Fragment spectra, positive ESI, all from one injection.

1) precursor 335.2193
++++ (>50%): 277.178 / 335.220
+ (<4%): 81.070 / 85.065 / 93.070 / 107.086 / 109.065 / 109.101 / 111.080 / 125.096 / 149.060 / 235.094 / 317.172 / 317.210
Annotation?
C18H32NaO4+; most likely C18H32O4 as [M+Na]+. No structure assigned. Confidence 0.96. Eluted at 3.6 min.
Annotated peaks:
m/z 335.220 precursor
m/z 317.210 C18H30NaO3+ (H2O lost)
m/z 277.178 C15H26NaO3+ (C3H6O lost)

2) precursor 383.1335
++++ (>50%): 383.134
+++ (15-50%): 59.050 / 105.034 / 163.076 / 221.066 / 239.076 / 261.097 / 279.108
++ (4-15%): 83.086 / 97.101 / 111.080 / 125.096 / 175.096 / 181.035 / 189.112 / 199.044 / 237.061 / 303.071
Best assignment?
Best formula C18H22O9 as [M+H]+; not identified further. Eluted at 3.8 min.
Annotated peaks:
m/z 383.134 precursor
m/z 303.071 C12H15O9+ (C6H8 lost)
m/z 279.108 C11H19O8+ (C7H4O lost)
m/z 261.097 C11H17O7+ (C7H6O2 lost)
m/z 239.076 C8H15O8+ (C10H8O lost)
m/z 237.061 C8H13O8+ (C10H10O lost)
m/z 221.066 C8H13O7+ (C10H10O2 lost)
m/z 199.044 C5H11O8+ (C13H12O lost)
m/z 189.112 C9H17O4+ (C9H6O5 lost)
m/z 181.035 C5H9O7+
m/z 175.096 C8H15O4+
m/z 163.076 C10H11O2+
m/z 125.096 C8H13O+
m/z 111.080 C7H11O+
m/z 105.034 C7H5O+
m/z 97.101 C7H13+
m/z 83.086 C6H11+
m/z 59.050 C3H7O+

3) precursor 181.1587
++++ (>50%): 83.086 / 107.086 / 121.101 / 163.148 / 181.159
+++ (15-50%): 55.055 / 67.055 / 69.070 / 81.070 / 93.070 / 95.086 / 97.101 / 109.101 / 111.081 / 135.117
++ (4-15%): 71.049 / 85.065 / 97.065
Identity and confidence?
The ion is C12H21O+. Confidence 1.00. Eluted at 4.0 min.
Annotated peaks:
m/z 181.159 precursor
m/z 163.148 C12H19+ (H2O lost)
m/z 135.117 C10H15+ (C2H6O lost)
m/z 121.101 C9H13+ (C3H8O lost)
m/z 111.081 C7H11O+ (C5H10 lost)
m/z 109.101 C8H13+ (C4H8O lost)
m/z 107.086 C8H11+ (C4H10O lost)
m/z 97.101 C7H13+ (C5H8O lost)
m/z 97.065 C6H9O+ (C6H12 lost)
m/z 95.086 C7H11+ (C5H10O lost)
m/z 93.070 C7H9+ (C5H12O lost)
m/z 85.065 C5H9O+ (C7H12 lost)
m/z 83.086 C6H11+ (C6H10O lost)
m/z 81.070 C6H9+ (C6H12O lost)
m/z 71.049 C4H7O+ (C8H14 lost)
m/z 69.070 C5H9+ (C7H12O lost)
m/z 67.055 C5H7+ (C7H14O lost)
m/z 55.055 C4H7+ (C8H14O lost)

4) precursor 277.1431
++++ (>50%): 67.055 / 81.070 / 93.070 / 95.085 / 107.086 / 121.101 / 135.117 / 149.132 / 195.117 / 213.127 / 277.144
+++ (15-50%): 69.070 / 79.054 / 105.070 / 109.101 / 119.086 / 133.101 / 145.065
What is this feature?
The ion is C16H21O4+. Confidence 0.95. Eluted at 4.2 min.
Annotated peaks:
m/z 277.144 precursor
m/z 213.127 C15H17O+ (CH2O2 + H2O lost)
m/z 195.117 C15H15+ (CH6O4 lost)
m/z 149.132 C11H17+ (C5H4O4 lost)
m/z 145.065 C10H9O+ (C6H12O3 lost)
m/z 135.117 C10H15+ (C6H6O4 lost)
m/z 133.101 C10H13+ (C6H8O4 lost)
m/z 121.101 C9H13+ (C7H8O4 lost)
m/z 119.086 C9H11+ (C7H10O4 lost)
m/z 109.101 C8H13+ (C8H8O4 lost)
m/z 107.086 C8H11+ (C8H10O4 lost)
m/z 105.070 C8H9+ (C8H12O4 lost)
m/z 95.085 C7H11+ (C9H10O4 lost)
m/z 93.070 C7H9+ (C9H12O4 lost)
m/z 81.070 C6H9+ (C10H12O4 lost)
m/z 79.054 C6H7+ (C10H14O4 lost)
m/z 69.070 C5H9+
m/z 67.055 C5H7+

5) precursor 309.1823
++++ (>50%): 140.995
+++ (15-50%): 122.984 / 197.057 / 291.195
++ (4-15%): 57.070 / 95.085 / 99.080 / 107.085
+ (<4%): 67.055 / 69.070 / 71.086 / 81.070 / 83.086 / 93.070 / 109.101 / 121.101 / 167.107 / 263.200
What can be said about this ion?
C14H30O5P+; most likely C14H29O5P as [M+H]+. No structure assigned. Confidence 0.94. Eluted at 5.0 min.
Annotated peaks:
m/z 197.057 C6H14O5P+ (C8H16 lost)
m/z 140.995 C2H6O5P+ (C12H24 lost)
m/z 122.984 C2H4O4P+ (C12H26O lost)
m/z 107.085 C8H11+
m/z 99.080 C6H11O+
m/z 95.085 C7H11+
m/z 57.070 C4H9+

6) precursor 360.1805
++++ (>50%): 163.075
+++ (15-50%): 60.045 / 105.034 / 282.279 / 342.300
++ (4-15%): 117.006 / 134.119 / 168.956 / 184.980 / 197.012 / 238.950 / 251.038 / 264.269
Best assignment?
The ion is C20H26NO5+. Confidence 0.94. Eluted at 5.4 min.
Annotated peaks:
m/z 163.075 C10H11O2+ (C10H15NO3 lost)
m/z 105.034 C7H5O+

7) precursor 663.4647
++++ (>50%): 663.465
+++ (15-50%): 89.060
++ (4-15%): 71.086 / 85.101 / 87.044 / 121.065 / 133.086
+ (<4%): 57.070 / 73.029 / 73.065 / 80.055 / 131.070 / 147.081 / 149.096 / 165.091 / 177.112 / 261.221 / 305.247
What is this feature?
C33H68NaO11+; most likely C33H68O11 as [M+Na]+. No structure assigned. Likely class: Organooxygen compounds. This ion alone may not settle the call. Confidence 0.91. Eluted at 5.7 min.
Annotated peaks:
m/z 663.465 precursor
m/z 305.247 C20H33O2+
m/z 261.221 C18H29O+
m/z 177.112 C8H17O4+
m/z 165.091 C10H13O2+
m/z 149.096 C10H13O+
m/z 147.081 C10H11O+
m/z 133.086 C6H13O3+
m/z 131.070 C6H11O3+
m/z 121.065 C8H9O+
m/z 89.060 C4H9O2+
m/z 87.044 C4H7O2+
m/z 85.101 C6H13+
m/z 73.065 C4H9O+
m/z 73.029 C3H5O2+
m/z 71.086 C5H11+
m/z 57.070 C4H9+

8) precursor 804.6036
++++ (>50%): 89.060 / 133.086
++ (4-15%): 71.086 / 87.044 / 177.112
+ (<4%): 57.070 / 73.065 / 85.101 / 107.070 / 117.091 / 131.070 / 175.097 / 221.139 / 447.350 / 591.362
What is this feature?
C40H86NO14+; most likely C40H82O14 as [M+NH4]+. No structure assigned. Confidence 0.92. Eluted at 6.2 min.
Ranked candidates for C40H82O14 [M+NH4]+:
CCCCCCCCCCCCCCOCCOCCOCCOCCOCCOCCOCCOCCOCCOCCOCCOCCOCCO (49%)
other (51%)
Annotated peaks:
m/z 177.112 C8H17O4+
m/z 133.086 C6H13O3+
m/z 89.060 C4H9O2+
m/z 87.044 C4H7O2+
m/z 71.086 C5H11+

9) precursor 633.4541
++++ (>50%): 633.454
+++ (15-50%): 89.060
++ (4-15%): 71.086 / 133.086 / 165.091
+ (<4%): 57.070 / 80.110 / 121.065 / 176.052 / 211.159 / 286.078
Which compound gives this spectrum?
C32H66NaO10+; most likely C32H66O10 as [M+Na]+. No structure assigned. This ion alone may not settle the call. Confidence 0.91. Eluted at 6.3 min.
Annotated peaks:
m/z 633.454 precursor
m/z 165.091 C10H13O2+
m/z 133.086 C6H13O3+
m/z 121.065 C8H9O+
m/z 89.060 C4H9O2+
m/z 71.086 C5H11+
m/z 57.070 C4H9+

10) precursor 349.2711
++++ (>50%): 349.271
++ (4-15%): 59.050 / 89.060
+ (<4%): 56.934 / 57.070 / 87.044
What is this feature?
The ion is C20H38NaO3+. This ion alone may not settle the call. Confidence 0.93. Eluted at 6.5 min.
Annotated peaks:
m/z 349.271 precursor
m/z 87.044 C4H7O2+
m/z 59.050 C3H7O+
m/z 57.070 C4H9+

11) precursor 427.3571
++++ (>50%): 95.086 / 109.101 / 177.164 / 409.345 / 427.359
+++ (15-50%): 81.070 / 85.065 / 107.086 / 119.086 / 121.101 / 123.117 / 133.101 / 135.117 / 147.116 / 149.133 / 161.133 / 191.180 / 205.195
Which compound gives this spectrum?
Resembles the [M+H]+ spectrum of 17(21)-Hopen-6-one (CC(C)C1=C2CCC3(C)C(CCC4C5(C)CCCC(C)(C)C5C(=O)CC43C)C2(C)CC1, m/z 425.3778); the precursor differs by +O -CH2. That gives C29H46O2 ([M+H]+). The link is tentative. Eluted at 6.9 min.
Annotated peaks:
m/z 427.359 precursor
m/z 409.345 C29H45O+ (H2O lost)
m/z 205.195 C15H25+
m/z 191.180 C14H23+
m/z 177.164 C13H21+
m/z 161.133 C12H17+
m/z 149.133 C11H17+
m/z 147.116 C11H15+
m/z 135.117 C10H15+
m/z 133.101 C10H13+
m/z 123.117 C9H15+
m/z 121.101 C9H13+
m/z 119.086 C9H11+
m/z 109.101 C8H13+
m/z 107.086 C8H11+
m/z 95.086 C7H11+
m/z 85.065 C5H9O+
m/z 81.070 C6H9+

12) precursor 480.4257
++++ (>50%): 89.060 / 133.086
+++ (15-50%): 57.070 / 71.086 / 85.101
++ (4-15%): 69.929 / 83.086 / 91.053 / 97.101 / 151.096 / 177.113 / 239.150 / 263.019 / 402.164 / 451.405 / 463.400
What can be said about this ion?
C26H58NO6+; most likely C26H54O6 as [M+NH4]+. No structure assigned. Likely class: Organooxygen compounds. Confidence 0.97. Eluted at 7.0 min.
Ranked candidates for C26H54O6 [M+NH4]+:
2-[2-[2-[2-(2-hexadecoxyethoxy)ethoxy]ethoxy]ethoxy]ethanol, CCCCCCCCCCCCCCCCOCCOCCOCCOCCOCCO (48%)
other (52%)
Annotated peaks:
m/z 463.400 C26H55O6+ (NH3 lost)
m/z 239.150 C10H23O6+
m/z 151.096 C6H15O4+
m/z 97.101 C7H13+
m/z 85.101 C6H13+
m/z 83.086 C6H11+
m/z 71.086 C5H11+
m/z 57.070 C4H9+

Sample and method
Organism or sample type: Homo sapiens
MS platform: Q Exactive
Preparation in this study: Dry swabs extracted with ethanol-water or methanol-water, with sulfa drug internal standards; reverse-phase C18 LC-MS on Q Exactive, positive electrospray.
Time: day 13
Extract: ethanol-water (1:1)
Method: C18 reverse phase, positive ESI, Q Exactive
Clinical group: Staphylococcus aureus device infection
Treatment: bacteriophage therapy with antibiotics
Material: nasal cavity swab
Study: Bacteriophage
